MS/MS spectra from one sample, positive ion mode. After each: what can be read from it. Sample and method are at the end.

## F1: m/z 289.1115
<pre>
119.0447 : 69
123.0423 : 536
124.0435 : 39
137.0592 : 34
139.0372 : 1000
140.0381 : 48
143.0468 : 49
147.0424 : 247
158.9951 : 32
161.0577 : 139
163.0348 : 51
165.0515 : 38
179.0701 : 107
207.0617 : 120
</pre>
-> No confident match or formula. RT = 3.1 min

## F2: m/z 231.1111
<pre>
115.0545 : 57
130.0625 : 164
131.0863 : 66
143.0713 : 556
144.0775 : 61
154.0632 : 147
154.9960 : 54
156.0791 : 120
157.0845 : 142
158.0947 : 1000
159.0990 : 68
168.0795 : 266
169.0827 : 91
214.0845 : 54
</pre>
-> Tetrahydroharman-3-carboxylic acid, C13H14N2O2, [M+H]+, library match (level 2). SMILES CC1NC(C(=O)O)Cc2c1[nH]c1ccccc21. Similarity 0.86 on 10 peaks. RT = 2.7 min.
Peaks:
  214.0845 C13H12NO2+
  168.0795 C12H10N+
  158.0947 C11H12N+
  156.0791 C11H10N+
  154.0632 C11H8N+
  143.0713 C10H9N+•

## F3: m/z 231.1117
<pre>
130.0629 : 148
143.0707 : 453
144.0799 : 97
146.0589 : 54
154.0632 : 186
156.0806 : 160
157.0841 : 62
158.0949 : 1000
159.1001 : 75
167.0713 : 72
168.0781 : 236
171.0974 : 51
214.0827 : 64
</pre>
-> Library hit: Tetrahydroharman-3-carboxylic acid; C13H14N2O2; [M+H]+; CC1NC(C(=O)O)Cc2c1[nH]c1ccccc21. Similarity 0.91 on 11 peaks. RT = 1.9 min.
Peaks:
  214.0827 C13H12NO2+
  168.0781 C12H10N+
  158.0949 C11H12N+
  154.0632 C11H8N+
  146.0589 C9H8NO+
  144.0799 C10H10N+
  143.0707 C10H9N+•
  130.0629 C9H8N+ indolylmethyl (quinolinium)

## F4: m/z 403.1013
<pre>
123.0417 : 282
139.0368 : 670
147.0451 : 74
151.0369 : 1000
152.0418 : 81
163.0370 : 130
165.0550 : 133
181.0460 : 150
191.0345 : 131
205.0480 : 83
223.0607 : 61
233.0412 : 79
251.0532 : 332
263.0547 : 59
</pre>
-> Ion C20H19O9+, likely [M+H]+ of C20H18O9; structure open. (p = 0.96). RT = 3.4 min.
Peaks:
  251.0532 C12H11O6+
  233.0412 C12H9O5+
  205.0480 C11H9O4+
  163.0370 C9H7O3+
  151.0369 C8H7O3+
  139.0368 C7H7O3+
Chance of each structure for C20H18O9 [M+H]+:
  O=C1COC(Cc2c(O)cc(O)c3c2OC(c2ccc(O)c(O)c2)C(O)C3)=C1O: 0.15
  O=C1COC(Cc2c(O)cc3c(c2O)CC(O)C(c2ccc(O)c(O)c2)O3)=C1O: 0.10
  something else: 0.75

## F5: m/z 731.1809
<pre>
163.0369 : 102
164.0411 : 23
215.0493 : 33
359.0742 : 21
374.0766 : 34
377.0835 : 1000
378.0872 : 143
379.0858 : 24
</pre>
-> Ion formula C32H36NaO18+; adduct and structure open. (p = 1.00). RT = 2.3 min.
Peaks:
  377.0835 C18H17O9+
  163.0369 C9H7O3+

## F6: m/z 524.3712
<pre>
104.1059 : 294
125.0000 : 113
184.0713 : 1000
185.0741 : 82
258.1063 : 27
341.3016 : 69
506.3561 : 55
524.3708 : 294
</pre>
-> lysophosphatidylcholine; LPC 18:0; C26H54NO7P; [M+H]+. RT = 7.6 min.
Peaks:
  524.3708 precursor
  506.3561 C26H53NO6P+
  341.3016 C21H41O3+
  184.0713 C5H15NO4P+
  104.1059 C5H14NO+

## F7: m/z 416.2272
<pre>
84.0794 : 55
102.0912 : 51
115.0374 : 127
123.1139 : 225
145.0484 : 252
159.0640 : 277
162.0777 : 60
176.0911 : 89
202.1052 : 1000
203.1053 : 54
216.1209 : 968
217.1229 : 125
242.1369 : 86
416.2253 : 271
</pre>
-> Ion C20H34NO8+, likely [M+H]+ of C20H33NO8; structure open. (p = 0.98). RT = 3.5 min.
Peaks:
  416.2253 precursor
  242.1369 C12H20NO4+
  216.1209 C10H18NO4+
  203.1053 C13H15O2+
  202.1052 C9H16NO4+
  176.0911 C7H14NO4+
  159.0640 C7H11O4+
  145.0484 C6H9O4+
  115.0374 C5H7O3+
  102.0912 C5H12NO+
  84.0794 C5H10N+
Chance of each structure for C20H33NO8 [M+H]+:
  COC(=O)CCC(=O)OCCN1C(C)(C)CC(OC(=O)CCC(=O)O)CC1(C)C (in silico): 0.17
  something else: 0.83

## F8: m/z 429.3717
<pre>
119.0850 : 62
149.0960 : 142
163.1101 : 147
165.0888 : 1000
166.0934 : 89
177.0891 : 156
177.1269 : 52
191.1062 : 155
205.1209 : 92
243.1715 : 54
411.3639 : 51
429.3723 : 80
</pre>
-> Ion formula C29H49O2+; adduct and structure open. Likely class: Prenol lipids. (p = 0.98). RT = 10.7 min.
Peaks:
  429.3723 precursor
  243.1715 C17H23O+
  205.1209 C13H17O2+
  177.0891 C11H13O2+
  165.0888 C10H13O2+
  163.1101 C11H15O+
  119.0850 C9H11+

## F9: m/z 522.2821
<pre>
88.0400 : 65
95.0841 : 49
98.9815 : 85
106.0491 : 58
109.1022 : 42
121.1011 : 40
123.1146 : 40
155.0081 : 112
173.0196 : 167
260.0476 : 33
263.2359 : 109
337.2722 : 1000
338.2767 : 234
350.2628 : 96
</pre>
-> Ion formula C24H45NO9P+; adduct and structure open. (p = 1.00). RT = 6.7 min.
Peaks:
  337.2722 C21H37O3+
  263.2359 C18H31O+
  173.0196 C3H10O6P+
  155.0081 C3H8O5P+
  123.1146 C9H15+
  106.0491 C3H8NO3+
  95.0841 C7H11+

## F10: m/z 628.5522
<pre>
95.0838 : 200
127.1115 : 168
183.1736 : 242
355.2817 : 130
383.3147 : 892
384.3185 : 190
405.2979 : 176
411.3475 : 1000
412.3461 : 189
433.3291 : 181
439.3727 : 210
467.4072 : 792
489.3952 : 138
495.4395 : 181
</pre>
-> triacylglycerol; TG 34:0; C37H70O6; [M+NH4]+. RT = 10.0 min.
Peaks:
  495.4395 C34H57NO+•
  467.4072 C29H55O4+
  439.3727 C27H51O4+
  355.2817 C21H39O4+
  183.1736 C12H23O+
  127.1115 C8H15O+
  95.0838 C7H11+

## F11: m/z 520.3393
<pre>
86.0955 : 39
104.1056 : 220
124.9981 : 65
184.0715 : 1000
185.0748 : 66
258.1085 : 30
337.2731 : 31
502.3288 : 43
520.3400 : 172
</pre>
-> Lipid: LPC 18:2 (C26H50NO7P, [M+H]+). Double-bond position and branching are not determined. RT = 6.8 min.
Peaks:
  520.3400 precursor
  184.0715 C5H15NO4P+
  124.9981 C2H6O4P+
  104.1056 C5H14NO+

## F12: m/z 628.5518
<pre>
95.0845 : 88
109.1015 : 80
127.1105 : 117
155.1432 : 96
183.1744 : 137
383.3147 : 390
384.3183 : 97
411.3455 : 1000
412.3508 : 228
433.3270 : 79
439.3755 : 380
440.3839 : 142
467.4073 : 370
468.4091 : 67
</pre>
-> triacylglycerol; TG 34:0; C37H70O6; [M+NH4]+. RT = 8.9 min.
Peaks:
  467.4073 C29H55O4+
  439.3755 C27H51O4+
  127.1105 C8H15O+
  95.0845 C7H11+

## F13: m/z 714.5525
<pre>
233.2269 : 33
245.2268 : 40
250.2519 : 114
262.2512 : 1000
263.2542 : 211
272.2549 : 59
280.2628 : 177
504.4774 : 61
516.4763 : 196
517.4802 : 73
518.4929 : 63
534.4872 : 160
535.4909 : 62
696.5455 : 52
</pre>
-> Ion formula C40H76NO9+; adduct and structure open. This ion alone may not settle the call. (p = 0.96). RT = 9.9 min.
Peaks:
  272.2549 C16H34NO2+
  262.2512 C18H32N+
  250.2519 C17H32N+

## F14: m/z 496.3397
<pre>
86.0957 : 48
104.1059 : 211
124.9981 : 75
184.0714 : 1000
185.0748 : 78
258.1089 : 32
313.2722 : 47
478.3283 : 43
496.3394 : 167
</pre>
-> Lipid: LPC 16:0 (C24H50NO7P, [M+H]+). The spectrum gives chain length, not branching or attachment site. RT = 7.0 min.
Peaks:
  496.3394 precursor
  313.2722 C19H37O3+
  184.0714 C5H15NO4P+
  124.9981 C2H6O4P+
  104.1059 C5H14NO+
  86.0957 C5H12N+

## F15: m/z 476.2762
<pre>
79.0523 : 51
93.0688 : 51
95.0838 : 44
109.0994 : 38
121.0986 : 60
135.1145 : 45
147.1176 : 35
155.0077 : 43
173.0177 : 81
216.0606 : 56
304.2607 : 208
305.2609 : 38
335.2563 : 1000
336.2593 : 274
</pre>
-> Lipid: LPE 18:3 (C23H42NO7P, [M+H]+). RT = 6.5 min.
Peaks:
  335.2563 C21H35O3+
  304.2607 C20H34NO+
  216.0606 C5H15NO6P+
  135.1145 C10H15+
  95.0838 C7H11+
  93.0688 C7H9+

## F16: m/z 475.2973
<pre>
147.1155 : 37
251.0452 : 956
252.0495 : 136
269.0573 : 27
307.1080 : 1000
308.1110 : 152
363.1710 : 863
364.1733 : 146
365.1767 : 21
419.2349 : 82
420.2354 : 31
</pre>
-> Ion C28H44O4P+, likely [M+H]+ of C28H43O4P; structure open. Likely class: Organic phosphoric acids and derivatives. (p = 0.90). RT = 8.2 min.
Peaks:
  307.1080 C16H20O4P+
Chance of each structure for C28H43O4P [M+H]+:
  bis(2,4-ditert-butylphenyl) hydrogen phosphate, CC(C)(C)c1ccc(OP(=O)(O)Oc2ccc(C(C)(C)C)cc2C(C)(C)C)c(C(C)(C)C)c1: 0.30
  bis(2,6-ditert-butylphenyl) hydrogen phosphate, CC(C)(C)c1cccc(C(C)(C)C)c1OP(=O)(O)Oc1c(C(C)(C)C)cccc1C(C)(C)C: 0.07
  CC(C)(C)CC(C)(C)c1ccc(OP(=O)(O)Oc2ccc(C(C)(C)CC(C)(C)C)cc2)cc1: 0.04
  bis(3,5-ditert-butylphenyl) hydrogen phosphate, CC(C)(C)c1cc(OP(=O)(O)Oc2cc(C(C)(C)C)cc(C(C)(C)C)c2)cc(C(C)(C)C)c1: 0.03
  something else: 0.56

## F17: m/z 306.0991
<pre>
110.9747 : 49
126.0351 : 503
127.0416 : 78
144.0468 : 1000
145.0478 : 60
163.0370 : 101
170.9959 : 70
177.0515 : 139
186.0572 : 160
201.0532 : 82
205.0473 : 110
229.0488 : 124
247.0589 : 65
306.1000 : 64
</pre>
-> Ion C12H20NO6S+, likely [M+H]+ of C12H19NO6S; structure open. (p = 0.92). RT = 0.5 min.
Peaks:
  306.1000 precursor
  205.0473 C11H9O4+
  201.0532 C12H9O3+
  186.0572 C8H12NO2S+
  163.0370 C9H7O3+
  144.0468 C6H10NOS+
  126.0351 C6H8NS+
Chance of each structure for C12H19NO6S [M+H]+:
  Cc1ncsc1CCOC1OC(CO)C(O)C(O)C1O (in silico): 0.20
  something else: 0.80

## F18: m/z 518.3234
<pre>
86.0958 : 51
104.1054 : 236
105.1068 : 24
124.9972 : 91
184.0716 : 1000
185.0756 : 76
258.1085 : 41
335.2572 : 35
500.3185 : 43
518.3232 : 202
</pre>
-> Lipid: LPC 18:3 (C26H48NO7P, [M+H]+). The chain is known only by its carbons and double bonds. RT = 6.5 min.
Peaks:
  518.3232 precursor
  184.0716 C5H15NO4P+
  104.1054 C5H14NO+
  86.0958 C5H12N+

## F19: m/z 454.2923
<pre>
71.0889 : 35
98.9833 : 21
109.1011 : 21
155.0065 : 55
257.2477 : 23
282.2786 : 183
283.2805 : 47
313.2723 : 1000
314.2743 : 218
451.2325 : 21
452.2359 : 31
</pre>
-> LPE 16:0, C21H44NO7P, [M+H]+; lysophosphatidylethanolamine by its class-specific fragments. RT = 7.0 min.
Peaks:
  313.2723 C19H37O3+

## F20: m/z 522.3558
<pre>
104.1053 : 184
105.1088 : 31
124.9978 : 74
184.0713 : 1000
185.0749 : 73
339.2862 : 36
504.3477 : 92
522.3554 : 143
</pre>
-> Lipid: LPC 18:1 (C26H52NO7P, [M+H]+). Double-bond position and branching are not determined. RT = 7.2 min.
Peaks:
  522.3554 precursor
  184.0713 C5H15NO4P+
  124.9978 C2H6O4P+
  104.1053 C5H14NO+

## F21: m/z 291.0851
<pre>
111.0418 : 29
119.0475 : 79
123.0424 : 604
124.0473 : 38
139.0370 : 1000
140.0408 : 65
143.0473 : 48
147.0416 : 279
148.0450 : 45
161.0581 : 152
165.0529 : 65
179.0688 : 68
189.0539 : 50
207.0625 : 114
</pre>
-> Putatively epicatechin (C15H14O6, [M+H]+): Oc1cc(O)c2c(c1)OC(c1ccc(O)c(O)c1)C(O)C2 The isomer 3`,4,4`,5,7-Pentahydroxyflavan (Oc1cc(O)c2c(c1)OC(c1ccc(O)c(O)c1)CC2O) fits about as well. RT = 3.1 min.
Peaks:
  207.0625 C11H11O4+
  189.0539 C11H9O3+
  179.0688 C10H11O3+
  165.0529 C9H9O3+
  161.0581 C10H9O2+
  147.0416 C9H7O2+
  143.0473 C10H7O+
  139.0370 C7H7O3+
  123.0424 C7H7O2+
  119.0475 C8H7O+

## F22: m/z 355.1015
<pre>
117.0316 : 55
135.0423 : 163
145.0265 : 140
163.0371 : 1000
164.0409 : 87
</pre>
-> Level 2: Chlorogenic Acid | C16H18O9 | [M+H]+ | O=C(C=Cc1ccc(O)c(O)c1)OC1CC(O)(C(=O)O)CC(O)C1O The isomer Cryptochlorogenic acid (O=C(C=Cc1ccc(O)c(O)c1)OC1C(O)CC(O)(C(=O)O)CC1O) fits about as well. RT = 2.2 min.
Peaks:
  163.0371 C9H7O3+
  145.0265 C9H5O2+
  135.0423 C8H7O2+
  117.0316 C8H5O+

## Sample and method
Source given for the study: food metagenome
Mass spectrometer: maXis
Method: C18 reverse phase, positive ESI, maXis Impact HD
Extract: ethanol-water
Material: beverage
Title: GFOP - Food - Plate1-26;28
